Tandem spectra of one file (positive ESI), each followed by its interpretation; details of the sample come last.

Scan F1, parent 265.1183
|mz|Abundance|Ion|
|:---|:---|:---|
|96.0445|1|C5H6NO+|
|122.0715|1||
|125.0601|1|C7H9O2+|
|139.0188|1||
|159.0806|1|C11H11O+|
|159.1166|1|C12H15+|
|161.0963|1|C11H13O+|
|173.1336|1||
|174.0789|1||
|175.0868|1|C10H11N2O+ (C3H6O3 lost)|
|176.1049|1||
|177.1026|2|C10H13N2O+ (C3H4O3 lost)|
|202.0858|1|C12H12NO2+ (CH5NO2 lost)|
|203.0279|1||
|203.0830|1||
|203.1190|1|C12H15N2O+ (CH2O3 lost)|
|204.1018|1|C12H14NO2+ (CH3NO2 lost)|
|204.1387|1||
|205.1217|1||
|219.1141|3||
|220.0970|1|C12H14NO3+ (CH3NO lost)|
|221.1296|2||
|229.0971|3|C13H13N2O2+ (2 H2O lost)|
|247.0708|2||
|247.1083|21|C13H15N2O3+ (H2O lost)|
|247.1436|4||
|247.1661|1||
|265.1199|100|precursor|
Result: Composition C13H17N2O4+; not identified further. Confidence 0.99. RT = 2.0 min

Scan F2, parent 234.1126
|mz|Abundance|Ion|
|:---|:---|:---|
|98.0605|1|C5H8NO+|
|160.0756|1|C10H10NO+ (C3H6O2 lost)|
|173.0825|1||
|188.1071|19|C12H14NO+ (CH2O2 lost)|
|189.1034|1||
|190.0865|1|C11H12NO2+ (C2H4O lost)|
|190.1218|4|C12H16NO+ (CO2 lost)|
|206.1170|3|C12H16NO2+ (CO lost)|
|210.9516|1||
|216.1014|6|C13H14NO2+ (H2O lost)|
|216.1387|1||
|234.1127|100|precursor|
Result: Composition C13H16NO3+; not identified further. Confidence 1.00. RT = 2.3 min

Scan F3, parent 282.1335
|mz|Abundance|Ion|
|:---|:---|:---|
|80.0498|2|C5H6N+|
|94.0653|2|C6H8N+|
|105.0701|2|C8H9+|
|107.0857|2|C8H11+|
|111.0804|2|C7H11O+|
|126.0552|2|C6H8NO2+|
|131.0856|2|C10H11+|
|132.0811|2|C9H10N+|
|149.0961|8|C10H13O+|
|151.0755|8|C9H11O2+|
|160.0758|3|C10H10NO+|
|170.0815|3|C8H12NO3+|
|176.1064|2|C11H14NO+|
|178.0863|12|C10H12NO2+|
|190.1225|2|C12H16NO+ (C2H4O4 lost)|
|191.1064|6|C12H15O2+ (C2H5NO3 lost)|
|194.1176|10|C11H16NO2+ (C3H4O3 lost)|
|206.0816|2|C11H12NO3+ (C3H8O2 lost)|
|218.1180|3|C13H16NO2+ (CH2O2 + H2O lost)|
|222.1121|3|C12H16NO3+ (C2H4O2 lost)|
|224.0917|11|C11H14NO4+ (C3H6O lost)|
|236.1283|25|C13H18NO3+ (CH2O2 lost)|
|240.1227|6|C12H18NO4+ (C2H2O lost)|
|246.1322|2||
|264.0857|2||
|264.1186|3||
|264.1647|2||
|282.1341|100|precursor|
Result: Ion C14H20NO5+, likely [M+H]+ of C14H19NO5; structure open. Confidence 0.96. RT = 2.2 min.
Ranked candidates for C14H19NO5 [M+H]+: CC(=O)C=CC=C(C)C1CNC(C(=O)O)C1CC(=O)O (in silico) 0.22; something else 0.78

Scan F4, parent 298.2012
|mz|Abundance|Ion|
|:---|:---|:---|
|80.0497|11|C5H6N+|
|81.0702|4|C6H9+|
|83.0856|13|C6H11+|
|88.0394|10|C3H6NO2+|
|95.0856|10|C7H11+|
|107.0855|5|C8H11+|
|111.0803|4|C7H11O+|
|113.0962|5|C7H13O+|
|119.0858|5|C9H11+|
|121.1013|7|C9H13+|
|126.0550|50|C6H8NO2+|
|137.0962|14|C9H13O+|
|168.1021|40|C9H14NO2+|
|170.1180|4|C9H16NO2+|
|186.1125|95|C9H16NO3+|
|193.1585|7|C13H21O+|
|222.1489|4|C13H20NO2+ (C3H8O2 lost)|
|234.0769|5||
|240.1592|8|C13H22NO3+ (C3H6O lost)|
|252.0867|4||
|252.1242|7||
|264.1240|7||
|280.0792|10||
|280.1250|8||
|280.1583|5||
|280.1907|62|C16H26NO3+ (H2O lost)|
|281.1119|6||
|298.2016|100|precursor|
Result: Composition C16H28NO4+; not identified further. Confidence 1.00. RT = 2.3 min

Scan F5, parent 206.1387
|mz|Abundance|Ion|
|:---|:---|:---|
|76.0759|100|C3H10NO+|
|95.0492|6|C6H7O+|
|102.0550|29|C4H8NO2+ (piece *C(=O)NCCCO)|
|103.0755|6|C5H11O2+ (piece *C(O)C(C)(C)CO)|
|170.1176|22|C9H16NO2+ (2 H2O lost)|
|188.1283|47|C9H18NO3+ (H2O lost)|
|206.1385|72|precursor|
Result: [M+H]+ of Dexpanthenol (C9H19NO4); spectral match. CC(C)(CO)C(O)C(=O)NCCCO. RT = 2.0 min

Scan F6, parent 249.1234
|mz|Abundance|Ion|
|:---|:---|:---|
|144.0808|8|C10H10N+|
|158.0965|13|C11H12N+ (C2H5NO3 lost)|
|160.0758|2|C10H10NO+ (C3H7NO2 lost)|
|170.0973|2|C12H12N+ (CH5NO3 lost)|
|172.0995|10|C11H12N2+•|
|187.1232|47|C12H15N2+ (CH2O3 lost)|
|202.0862|10|C12H12NO2+ (CH5NO lost)|
|213.1026|7|C13H13N2O+ (2 H2O lost)|
|231.0765|2||
|231.1135|25|C13H15N2O2+ (H2O lost)|
|249.1243|100|precursor|
Result: Composition C13H17N2O3+; not identified further. Confidence 1.00. RT = 2.1 min

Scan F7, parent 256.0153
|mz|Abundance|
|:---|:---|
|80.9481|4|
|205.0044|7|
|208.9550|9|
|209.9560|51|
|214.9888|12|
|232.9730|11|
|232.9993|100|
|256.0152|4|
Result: Unknown. RT = 0.6 min

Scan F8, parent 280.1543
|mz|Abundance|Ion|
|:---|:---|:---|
|95.0491|1|C6H7O+|
|98.0605|1|C5H8NO+|
|112.0755|1|C6H10NO+|
|134.0967|2|C9H12N+|
|150.0918|1|C9H12NO+|
|164.0708|2|C9H10NO2+|
|164.1434|1|C11H18N+|
|182.1172|5|C10H16NO2+ (C5H6O2 lost)|
|197.1870|1||
|201.0742|1||
|202.0870|1|C12H12NO2+ (C3H10O2 lost)|
|216.1042|1||
|217.1314|1||
|218.1180|1|C13H16NO2+ (C2H6O2 lost)|
|219.0582|1||
|220.0606|1||
|220.1337|2|C13H18NO2+ (C2H4O2 lost)|
|234.1487|4|C14H20NO2+ (CH2O2 lost)|
|236.0495|1||
|244.0642|1||
|257.0583|1||
|262.0738|1||
|262.1082|3||
|262.1449|3||
|262.1789|1||
|280.1550|100|precursor|
Result: Composition C15H22NO4+; not identified further. Confidence 0.99. RT = 2.1 min

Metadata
Source given for the study: environmental samples
MS platform: Q Exactive
Preparation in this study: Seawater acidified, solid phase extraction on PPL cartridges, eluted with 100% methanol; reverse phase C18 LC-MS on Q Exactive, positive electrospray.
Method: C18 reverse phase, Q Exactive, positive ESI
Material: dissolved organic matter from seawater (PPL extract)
Extract: solid phase extraction (PPL), methanol
Project: Lab ETNP 2017 and 2018
Accession: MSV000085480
